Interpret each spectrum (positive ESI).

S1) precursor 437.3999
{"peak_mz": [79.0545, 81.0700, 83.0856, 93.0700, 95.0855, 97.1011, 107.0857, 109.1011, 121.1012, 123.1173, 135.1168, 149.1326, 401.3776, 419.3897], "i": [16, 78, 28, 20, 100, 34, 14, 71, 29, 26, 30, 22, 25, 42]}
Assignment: The ion is C28H53O3+. (p = 0.97). RT 9.3 min.
Assigned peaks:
79.0545 C6H7+
81.0700 C6H9+
83.0856 C6H11+
93.0700 C7H9+
95.0855 C7H11+
97.1011 C7H13+
107.0857 C8H11+
109.1011 C8H13+
121.1012 C9H13+
123.1173 C9H15+
135.1168 C10H15+
149.1326 C11H17+
401.3776 C28H49O+ (2 H2O lost)
419.3897 C28H51O2+ (H2O lost)

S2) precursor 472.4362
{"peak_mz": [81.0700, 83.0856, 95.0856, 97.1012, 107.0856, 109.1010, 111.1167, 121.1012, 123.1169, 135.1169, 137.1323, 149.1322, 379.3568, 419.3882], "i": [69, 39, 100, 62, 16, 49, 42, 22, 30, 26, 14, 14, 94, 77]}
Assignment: C28H58NO4+; most likely C28H54O4 as [M+NH4]+. No structure assigned. (p = 0.96). RT 7.8 min.
Assigned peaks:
81.0700 C6H9+
83.0856 C6H11+
95.0856 C7H11+
97.1012 C7H13+
107.0856 C8H11+
109.1010 C8H13+
111.1167 C8H15+
121.1012 C9H13+
123.1169 C9H15+
135.1169 C10H15+
137.1323 C10H17+
149.1322 C11H17+
379.3568 C25H47O2+ (C3H11NO2 lost)
419.3882 C28H51O2+ (2 H2O + NH3 lost)

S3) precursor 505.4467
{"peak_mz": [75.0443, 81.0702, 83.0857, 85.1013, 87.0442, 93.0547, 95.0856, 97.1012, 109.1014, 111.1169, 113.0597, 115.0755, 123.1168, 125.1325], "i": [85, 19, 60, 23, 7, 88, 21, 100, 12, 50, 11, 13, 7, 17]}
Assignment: The ion is C29H61O6+. Another ion of the same compound would help confirm this. (p = 0.97). RT 7.2 min.
Assigned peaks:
75.0443 C3H7O2+
81.0702 C6H9+
83.0857 C6H11+
85.1013 C6H13+
87.0442 C4H7O2+
93.0547 C3H9O3+
95.0856 C7H11+
97.1012 C7H13+
109.1014 C8H13+
111.1169 C8H15+
113.0597 C6H9O2+
115.0755 C6H11O2+
123.1168 C9H15+
125.1325 C9H17+

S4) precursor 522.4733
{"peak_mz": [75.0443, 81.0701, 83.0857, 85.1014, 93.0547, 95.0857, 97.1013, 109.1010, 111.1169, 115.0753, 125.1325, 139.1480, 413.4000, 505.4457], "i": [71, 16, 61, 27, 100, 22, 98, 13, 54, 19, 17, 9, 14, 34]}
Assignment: C29H64NO6+; most likely C29H60O6 as [M+NH4]+. No structure assigned. (p = 0.99). RT 7.2 min.
Assigned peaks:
75.0443 C3H7O2+
81.0701 C6H9+
83.0857 C6H11+
85.1014 C6H13+
93.0547 C3H9O3+
95.0857 C7H11+
97.1013 C7H13+
109.1010 C8H13+
111.1169 C8H15+
115.0753 C6H11O2+
125.1325 C9H17+
139.1480 C10H19+
413.4000 C26H53O3+ (C3H11NO3 lost)
505.4457 C29H61O6+ (NH3 lost)

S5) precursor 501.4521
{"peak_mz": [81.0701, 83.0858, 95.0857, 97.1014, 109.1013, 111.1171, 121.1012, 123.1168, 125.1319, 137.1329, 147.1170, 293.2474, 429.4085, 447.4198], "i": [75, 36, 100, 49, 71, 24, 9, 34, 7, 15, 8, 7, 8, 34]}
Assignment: C30H61O5+; most likely C30H60O5 as [M+H]+. No structure assigned. (p = 0.98). RT 6.4 min.
Assigned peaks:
81.0701 C6H9+
83.0858 C6H11+
95.0857 C7H11+
97.1014 C7H13+
109.1013 C8H13+
111.1171 C8H15+
121.1012 C9H13+
123.1168 C9H15+
125.1319 C9H17+
137.1329 C10H17+
147.1170 C11H15+
429.4085 C30H53O+ (H8O4 lost)
447.4198 C30H55O2+ (3 H2O lost)
Possible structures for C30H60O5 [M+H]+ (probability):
15,28,30-trihydroxytriacontanoic acid, O=C(O)CCCCCCCCCCCCCC(O)CCCCCCCCCCCCC(O)CCO (6%)
2-[2,2,3,3-tetrakis(2-hydroxyethyl)cycloicosyl]ethanol, OCCC1CCCCCCCCCCCCCCCCCC(CCO)(CCO)C1(CCO)CCO (4%)
other (90%)

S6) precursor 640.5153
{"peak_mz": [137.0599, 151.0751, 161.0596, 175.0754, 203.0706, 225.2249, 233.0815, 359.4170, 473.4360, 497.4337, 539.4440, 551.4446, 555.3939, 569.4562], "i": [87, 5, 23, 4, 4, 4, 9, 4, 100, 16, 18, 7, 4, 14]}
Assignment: C37H70NO7+; most likely C37H66O7 as [M+NH4]+. No structure assigned. (p = 0.90). RT 9.5 min.
Assigned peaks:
137.0599 C8H9O2+
151.0751 C9H11O2+
161.0596 C10H9O2+
175.0754 C11H11O2+
203.0706 C12H11O3+
233.0815 C13H13O4+
473.4360 C32H57O2+ (C5H13NO5 lost)
497.4337 C34H57O2+ (C3H13NO5 lost)
539.4440 C36H59O3+ (CH11NO4 lost)
551.4446 C37H59O3+ (H11NO4 lost)
569.4562 C37H61O4+ (H9NO3 lost)

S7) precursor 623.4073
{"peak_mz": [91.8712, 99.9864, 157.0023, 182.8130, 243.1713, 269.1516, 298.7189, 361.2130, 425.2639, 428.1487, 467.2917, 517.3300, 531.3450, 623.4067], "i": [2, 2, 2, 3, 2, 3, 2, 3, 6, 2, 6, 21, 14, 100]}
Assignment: C40H56NaO4+; most likely C40H56O4 as [M+Na]+. No structure assigned. (p = 0.90). RT 8.0 min.
Assigned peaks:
243.1713 C15H24NaO+
269.1516 C16H22NaO2+
361.2130 C23H30NaO2+
467.2917 C31H40NaO2+ (C9H16O2 lost)
623.4067 precursor
Possible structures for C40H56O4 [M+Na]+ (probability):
violaxanthin, CC(C=CC=C(C)C=CC12OC1(C)CC(O)CC2(C)C)=CC=CC=C(C)C=CC=C(C)C=CC12OC1(C)CC(O)CC2(C)C (6%)
capsorubin, CC(C=CC=C(C)C=CC(=O)C1(C)CC(O)CC1(C)C)=CC=CC=C(C)C=CC=C(C)C=CC(=O)C1(C)CC(O)CC1(C)C (5%)
9'-cis-neoxanthin, CC(C=C=C1C(C)(C)CC(O)CC1(C)O)=CC=CC(C)=CC=CC=C(C)C=CC=C(C)C=CC12OC1(C)CC(O)CC2(C)C (4%)
other (85%)

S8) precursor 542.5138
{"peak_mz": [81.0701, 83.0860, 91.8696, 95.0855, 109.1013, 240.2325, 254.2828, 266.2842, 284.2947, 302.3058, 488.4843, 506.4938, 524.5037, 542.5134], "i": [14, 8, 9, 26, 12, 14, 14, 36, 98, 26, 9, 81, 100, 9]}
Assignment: C33H68NO4+; most likely C33H67NO4 as [M+H]+. No structure assigned. Likely class: Sphingolipids. (p = 0.97). RT 9.8 min.
Assigned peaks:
81.0701 C6H9+
83.0860 C6H11+
95.0855 C7H11+
109.1013 C8H13+
240.2325 C15H30NO+
266.2842 C18H36N+
284.2947 C18H38NO+
302.3058 C18H40NO2+
488.4843 C33H62NO+ (3 H2O lost)
506.4938 C33H64NO2+ (2 H2O lost)
524.5037 C33H66NO3+ (H2O lost)
542.5134 precursor

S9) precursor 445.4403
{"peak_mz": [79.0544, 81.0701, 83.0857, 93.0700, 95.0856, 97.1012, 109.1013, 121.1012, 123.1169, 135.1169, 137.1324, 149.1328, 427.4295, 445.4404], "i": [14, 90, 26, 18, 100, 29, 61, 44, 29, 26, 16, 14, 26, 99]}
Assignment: Ion formula probably C31H57O+. (p = 0.83). RT 5.8 min.
Assigned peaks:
79.0544 C6H7+
81.0701 C6H9+
83.0857 C6H11+
93.0700 C7H9+
95.0856 C7H11+
97.1012 C7H13+
109.1013 C8H13+
121.1012 C9H13+
123.1169 C9H15+
135.1169 C10H15+
137.1324 C10H17+
149.1328 C11H17+
427.4295 C31H55+ (H2O lost)
445.4404 precursor

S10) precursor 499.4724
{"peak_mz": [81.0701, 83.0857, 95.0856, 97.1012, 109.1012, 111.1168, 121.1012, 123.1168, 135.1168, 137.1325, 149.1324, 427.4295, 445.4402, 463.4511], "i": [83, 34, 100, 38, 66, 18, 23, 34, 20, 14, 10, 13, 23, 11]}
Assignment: The ion is C31H63O4+. (p = 1.00). RT 5.8 min.
Assigned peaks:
81.0701 C6H9+
83.0857 C6H11+
95.0856 C7H11+
97.1012 C7H13+
109.1012 C8H13+
111.1168 C8H15+
121.1012 C9H13+
123.1168 C9H15+
135.1168 C10H15+
137.1325 C10H17+
149.1324 C11H17+
427.4295 C31H55+ (H8O4 lost)
445.4402 C31H57O+ (3 H2O lost)
463.4511 C31H59O2+ (2 H2O lost)

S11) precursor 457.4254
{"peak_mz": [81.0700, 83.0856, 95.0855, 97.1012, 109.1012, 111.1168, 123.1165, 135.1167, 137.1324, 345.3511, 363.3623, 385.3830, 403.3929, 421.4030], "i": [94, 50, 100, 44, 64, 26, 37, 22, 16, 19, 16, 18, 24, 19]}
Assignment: C28H57O4+; most likely C28H56O4 as [M+H]+. No structure assigned. (p = 0.91). RT 7.5 min.
Assigned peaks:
81.0700 C6H9+
83.0856 C6H11+
95.0855 C7H11+
97.1012 C7H13+
109.1012 C8H13+
111.1168 C8H15+
123.1165 C9H15+
135.1167 C10H15+
137.1324 C10H17+
345.3511 C25H45+ (C3H12O4 lost)
363.3623 C25H47O+ (C3H10O3 lost)
385.3830 C28H49+ (H8O4 lost)
403.3929 C28H51O+ (3 H2O lost)
421.4030 C28H53O2+ (2 H2O lost)
Possible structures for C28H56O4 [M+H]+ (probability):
2-[1,2,2-tris(2-hydroxyethyl)cycloicosyl]ethanol, OCCC1(CCO)CCCCCCCCCCCCCCCCCCC1(CCO)CCO (17%)
[1,2,2-tris(hydroxymethyl)cyclotetracosyl]methanol, OCC1(CO)CCCCCCCCCCCCCCCCCCCCCCC1(CO)CO (4%)
other (79%)

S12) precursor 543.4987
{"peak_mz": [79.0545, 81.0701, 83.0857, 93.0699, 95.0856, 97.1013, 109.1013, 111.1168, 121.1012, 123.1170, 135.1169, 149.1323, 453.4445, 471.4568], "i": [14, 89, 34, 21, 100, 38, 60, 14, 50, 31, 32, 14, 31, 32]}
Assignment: C33H67O5+; most likely C33H66O5 as [M+H]+. No structure assigned. (p = 0.99). RT 6.6 min.
Assigned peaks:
79.0545 C6H7+
81.0701 C6H9+
83.0857 C6H11+
93.0699 C7H9+
95.0856 C7H11+
97.1013 C7H13+
109.1013 C8H13+
111.1168 C8H15+
121.1012 C9H13+
123.1170 C9H15+
135.1169 C10H15+
149.1323 C11H17+
453.4445 C33H57+ (H10O5 lost)
471.4568 C33H59O+ (H8O4 lost)
Possible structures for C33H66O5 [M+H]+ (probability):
2-[2,2,3,3-tetrakis(2-hydroxyethyl)cyclotricosyl]ethanol, OCCC1CCCCCCCCCCCCCCCCCCCCC(CCO)(CCO)C1(CCO)CCO (20%)
cyclotritriacontane-1,1,2,2,3-pentol, OC1CCCCCCCCCCCCCCCCCCCCCCCCCCCCCCC(O)(O)C1(O)O (10%)
[2,2,3,3-tetrakis(hydroxymethyl)cyclooctacosyl]methanol, OCC1CCCCCCCCCCCCCCCCCCCCCCCCCC(CO)(CO)C1(CO)CO (7%)
other (63%)

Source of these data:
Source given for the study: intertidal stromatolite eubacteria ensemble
Acquired on: Q Exactive
Preparation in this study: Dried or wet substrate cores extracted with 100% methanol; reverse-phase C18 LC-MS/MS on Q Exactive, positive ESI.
Sample metadata: material: stromatolite substrate core; extract: methanol (100%); core depth: top; time: day 2; setting: Inflow of pool; method: C18 reverse phase, positive ESI, Q Exactive
Project: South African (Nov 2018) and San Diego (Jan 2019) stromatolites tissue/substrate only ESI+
